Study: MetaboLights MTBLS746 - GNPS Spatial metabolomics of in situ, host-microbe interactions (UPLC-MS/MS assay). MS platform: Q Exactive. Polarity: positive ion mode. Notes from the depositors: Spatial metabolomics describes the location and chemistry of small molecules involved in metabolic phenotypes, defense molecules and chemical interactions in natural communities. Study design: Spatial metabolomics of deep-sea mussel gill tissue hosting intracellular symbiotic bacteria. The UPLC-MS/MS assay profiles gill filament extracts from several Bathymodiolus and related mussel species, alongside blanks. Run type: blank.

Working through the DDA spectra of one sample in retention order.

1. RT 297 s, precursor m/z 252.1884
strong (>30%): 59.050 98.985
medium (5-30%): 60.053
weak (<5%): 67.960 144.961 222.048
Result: Unassigned.

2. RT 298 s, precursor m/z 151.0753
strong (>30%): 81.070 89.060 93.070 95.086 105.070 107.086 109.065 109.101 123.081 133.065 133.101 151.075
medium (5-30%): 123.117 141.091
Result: Ion formula C9H11O2+; adduct and structure open. Estimated probability 1.00.

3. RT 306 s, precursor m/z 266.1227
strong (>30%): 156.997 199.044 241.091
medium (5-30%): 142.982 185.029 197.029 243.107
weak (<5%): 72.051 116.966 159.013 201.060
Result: Unassigned.

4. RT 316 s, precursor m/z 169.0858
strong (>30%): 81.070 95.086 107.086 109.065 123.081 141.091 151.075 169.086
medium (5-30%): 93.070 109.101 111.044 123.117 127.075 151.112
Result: Ion formula C9H13O3+; adduct and structure open. Estimated probability 1.00.
Candidates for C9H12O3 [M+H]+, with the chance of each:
  0.18 3-methyl-2-(3-oxobutyl)-2H-furan-5-one, CC(=O)CCC1OC(=O)C=C1C
  0.04 Epoxyoxophorone, CC1(C)CC(=O)C2OC2(C)C1=O
  0.03 2-(3-oxobutyl)cyclopentane-1,3-dione, CC(=O)CCC1C(=O)CCC1=O
  0.03 CC(=O)CCC1=C(C)COC1=O (in silico)
  0.72 other

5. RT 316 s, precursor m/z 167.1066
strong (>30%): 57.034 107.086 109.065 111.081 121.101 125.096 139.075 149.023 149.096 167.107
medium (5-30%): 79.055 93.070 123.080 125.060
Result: Ion formula C10H15O2+; adduct and structure open. Estimated probability 1.00.

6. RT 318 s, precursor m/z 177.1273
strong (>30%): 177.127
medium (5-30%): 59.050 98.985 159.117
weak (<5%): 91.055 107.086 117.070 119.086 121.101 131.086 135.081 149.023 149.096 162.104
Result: Ion formula C12H17O+; adduct and structure open. Estimated probability 0.98.

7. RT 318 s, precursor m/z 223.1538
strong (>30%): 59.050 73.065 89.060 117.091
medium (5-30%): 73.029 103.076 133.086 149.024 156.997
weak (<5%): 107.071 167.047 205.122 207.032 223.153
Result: Likely formula C10H22O5 ([M+H]+, ion C10H23O5+). Likely class: Organooxygen compounds. Estimated probability 0.94.
Candidates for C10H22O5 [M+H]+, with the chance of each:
  0.30 Tetraglyme, COCCOCCOCCOCCOC
  0.03 3,6,9,12-Tetraoxatetradecan-1-ol, CCOCCOCCOCCOCCO
  0.67 other

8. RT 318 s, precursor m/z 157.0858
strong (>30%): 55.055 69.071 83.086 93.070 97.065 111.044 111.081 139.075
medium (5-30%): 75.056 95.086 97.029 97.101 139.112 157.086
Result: Ion formula C8H13O3+; adduct and structure open. Estimated probability 1.00.

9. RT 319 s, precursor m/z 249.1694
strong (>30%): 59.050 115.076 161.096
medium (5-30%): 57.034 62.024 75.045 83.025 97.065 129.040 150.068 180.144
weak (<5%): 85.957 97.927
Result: Likely formula C12H24O5 ([M+H]+, ion C12H25O5+). Likely class: Organooxygen compounds. Estimated probability 0.94.

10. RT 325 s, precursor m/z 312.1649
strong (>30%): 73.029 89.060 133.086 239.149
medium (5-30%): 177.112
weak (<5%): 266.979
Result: Ion formula C12H26NO8+; adduct and structure open. Likely class: Carboxylic acids and derivatives. Estimated probability 0.97.

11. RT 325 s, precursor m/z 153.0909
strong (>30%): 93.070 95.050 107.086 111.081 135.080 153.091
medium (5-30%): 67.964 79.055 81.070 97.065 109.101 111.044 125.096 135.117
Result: Ion formula C9H13O2+; adduct and structure open. Estimated probability 1.00.

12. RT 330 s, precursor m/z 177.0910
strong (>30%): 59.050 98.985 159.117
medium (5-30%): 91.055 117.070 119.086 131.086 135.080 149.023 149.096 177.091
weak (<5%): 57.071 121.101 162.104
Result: Ion formula C11H13O2+; adduct and structure open. Estimated probability 1.00.
Candidates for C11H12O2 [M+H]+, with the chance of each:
  0.19 Cinnamyl acetate, CC(=O)OCC=Cc1ccccc1
  0.81 other

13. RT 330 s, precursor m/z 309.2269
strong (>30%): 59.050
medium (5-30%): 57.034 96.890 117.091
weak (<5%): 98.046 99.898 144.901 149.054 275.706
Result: Likely formula C15H32O6 ([M+H]+, ion C15H33O6+). Likely class: Organooxygen compounds. Estimated probability 0.99.
Candidates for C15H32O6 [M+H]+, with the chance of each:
  0.28 PPG (5), CC(O)COC(C)COC(C)COC(C)COC(C)CO
  0.08 CC(O)COCC(C)OC(C)COCC(C)OC(C)CO
  0.04 CC(O)COC(C)COCC(C)OCC(C)OCC(C)O
  0.03 OCCCOCCCOCCCOCCCOCCCO
  0.57 other

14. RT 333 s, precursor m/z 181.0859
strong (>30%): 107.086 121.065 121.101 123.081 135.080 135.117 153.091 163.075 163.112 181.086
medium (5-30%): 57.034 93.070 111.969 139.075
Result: Ion formula C10H13O3+; adduct and structure open. Estimated probability 1.00.

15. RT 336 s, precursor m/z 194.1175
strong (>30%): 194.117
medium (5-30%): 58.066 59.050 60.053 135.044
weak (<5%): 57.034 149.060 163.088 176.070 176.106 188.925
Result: Ion formula C11H16NO2+; adduct and structure open. Estimated probability 1.00.
Candidates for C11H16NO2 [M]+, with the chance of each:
  0.33 (4-carboxyphenyl)methyl-trimethylazanium, C[N+](C)(C)Cc1ccc(C(=O)O)cc1
  0.67 other

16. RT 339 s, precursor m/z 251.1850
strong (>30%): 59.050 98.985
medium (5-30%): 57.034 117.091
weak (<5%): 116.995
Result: Likely formula C12H26O5 ([M+H]+, ion C12H27O5+). Likely class: Organooxygen compounds. Estimated probability 0.96.
Candidates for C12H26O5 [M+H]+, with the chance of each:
  0.46 Tetrapropylene glycol, CC(O)COC(C)COC(C)COC(C)CO
  0.10 3-[3-[3-(3-hydroxypropoxy)propoxy]propoxy]propan-1-ol, OCCCOCCCOCCCOCCCO
  0.06 CC(O)COCC(C)OC(C)COCC(C)O
  0.06 CC(O)COC(C)COCC(C)OCC(C)O
  0.06 1-[2-[2-(2-hydroxypropoxy)propoxy]propoxy]propan-2-ol, CC(O)COCC(C)OCC(C)OCC(C)O
  0.26 other

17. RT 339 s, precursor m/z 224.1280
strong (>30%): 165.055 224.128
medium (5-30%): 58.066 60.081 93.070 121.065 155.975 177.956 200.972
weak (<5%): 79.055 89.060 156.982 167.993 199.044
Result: Ion formula C12H18NO3+; adduct and structure open. Estimated probability 1.00.

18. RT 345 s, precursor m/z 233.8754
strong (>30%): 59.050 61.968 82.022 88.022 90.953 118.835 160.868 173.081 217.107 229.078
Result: No annotation.

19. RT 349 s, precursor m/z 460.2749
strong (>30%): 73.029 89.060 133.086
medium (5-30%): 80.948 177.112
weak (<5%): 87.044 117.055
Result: Likely formula C19H38O11 ([M+NH4]+, ion C19H42NO11+). Likely class: Carboxylic acids and derivatives. Estimated probability 0.96.
Candidates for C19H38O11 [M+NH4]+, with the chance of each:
  0.21 O=COCCOCCOCCOCCOCCOCCOCCOCCOCCO (in silico)
  0.79 other

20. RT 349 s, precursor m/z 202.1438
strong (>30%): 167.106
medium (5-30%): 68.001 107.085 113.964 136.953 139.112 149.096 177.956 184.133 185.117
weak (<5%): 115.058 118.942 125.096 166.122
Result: Ion formula C10H20NO3+; adduct and structure open. Estimated probability 0.98.
